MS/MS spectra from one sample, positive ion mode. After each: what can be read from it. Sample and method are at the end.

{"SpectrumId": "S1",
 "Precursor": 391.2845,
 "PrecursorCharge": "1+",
 "peakList": [[105.0699, 2399, "C8H9+"], [107.0848, 1404, "C8H11+"], [119.0868, 2313], [133.1002, 1783], [145.1021, 7070, "C11H13+"], [149.1320, 3613, "C11H17+"], [159.1173, 2205, "C12H15+"], [161.1330, 1616, "C12H17+"], [187.1497, 1426], [199.1489, 3540, "C15H19+"], [201.1655, 1929], [213.1653, 2462], [215.1792, 3025, "C16H23+"], [227.1792, 2119, "C17H23+"], [309.2582, 10000, "C23H33+"], [310.2632, 2462], [337.2534, 3154, "C24H33O+"], [355.2635, 6665, "C24H35O2+"]]}
Assignment: Putatively 12-Ketolithocholic acid (C24H38O4, [M+H]+): CC(CCC(=O)O)C1CCC2C3CCC4CC(O)CCC4(C)C3CC(=O)C12C. (Lipids and lipid-like molecules > Steroids and steroid derivatives). Observed at 5.8 min.

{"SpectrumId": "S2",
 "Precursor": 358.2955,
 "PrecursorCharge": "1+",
 "peakList": [[85.0288, 10000, "C4H5O2+"], [86.0327, 517], [144.1021, 1388, "C7H14NO2+"], [197.1899, 1019, "C13H25O+"], [215.2007, 252], [299.2219, 2068, "C17H31O4+"], [300.2267, 287], [358.2952, 4304, "precursor"]]}
Assignment: CAR 13:0, C20H39NO4, [M+H]+; acylcarnitine by its class-specific fragments. Observed at 5.8 min.

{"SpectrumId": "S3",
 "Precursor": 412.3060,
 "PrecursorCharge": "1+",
 "peakList": [[79.0530, 701], [85.0287, 2207, "C4H5O2+"], [93.0701, 740, "C7H9+"], [95.0851, 1963, "C7H11+"], [97.1027, 887], [107.0853, 793, "C8H11+"], [109.1001, 2781], [121.1017, 2876, "C9H13+"], [122.1053, 914], [123.1163, 1642, "C9H15+"], [135.1170, 2651, "C10H15+"], [144.1012, 1901, "C7H14NO2+"], [145.0499, 1006, "C6H9O4+"], [149.1328, 1328, "C11H17+"], [173.1354, 856], [191.1796, 4844, "C14H23+"], [209.1905, 1394, "C14H25O+"], [412.3071, 10000, "precursor"]]}
Assignment: [M+H]+ of CAR 16:2;O, C23H41NO5 (rule-based lipid annotation). Observed at 5.8 min.

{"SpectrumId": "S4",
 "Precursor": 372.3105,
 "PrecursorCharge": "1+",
 "peakList": [[85.0286, 10000, "C4H5O2+"], [109.0997, 473], [144.0991, 661], [145.1024, 652, "C11H13+"], [159.1158, 590], [171.1190, 509], [173.1377, 438], [185.1333, 478, "C14H17+"], [193.1948, 652, "C14H25+"], [199.1502, 643], [213.1652, 518], [227.1839, 554], [254.2015, 719], [268.2594, 554], [313.2350, 1755], [355.2623, 1787], [370.2964, 438], [372.3115, 3828, "precursor"]]}
Assignment: Composition C21H42NO4+; not identified further. (p = 0.99). Observed at 5.9 min.

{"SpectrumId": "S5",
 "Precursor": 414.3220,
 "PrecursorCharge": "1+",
 "peakList": [[67.0545, 684, "C5H7+"], [81.0699, 2725, "C6H9+"], [83.0879, 805], [85.0279, 2041, "C4H5O2+"], [95.0865, 4385, "C7H11+"], [97.1023, 1147, "C7H13+"], [109.1008, 2764, "C8H13+"], [111.1169, 1837, "C8H15+"], [119.0855, 1219, "C9H11+"], [123.1171, 3894, "C9H15+"], [137.1318, 1213, "C10H17+"], [144.1024, 2041, "C7H14NO2+"], [145.0980, 872], [193.1943, 2449], [194.2016, 684], [211.2057, 3645, "C14H27O+"], [355.2468, 833], [414.3208, 10000, "precursor"]]}
Assignment: CAR 16:1;O, C23H43NO5, [M+H]+; acylcarnitine by its class-specific fragments. Observed at 6.0 min.

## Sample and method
Sample origin: Acinonyx jubatus
Acquired on: maXis
Method: C18 positive ESI maXis
Treatment: original diet (Special Beef)
Health: unhealthy
Material: feces
Project: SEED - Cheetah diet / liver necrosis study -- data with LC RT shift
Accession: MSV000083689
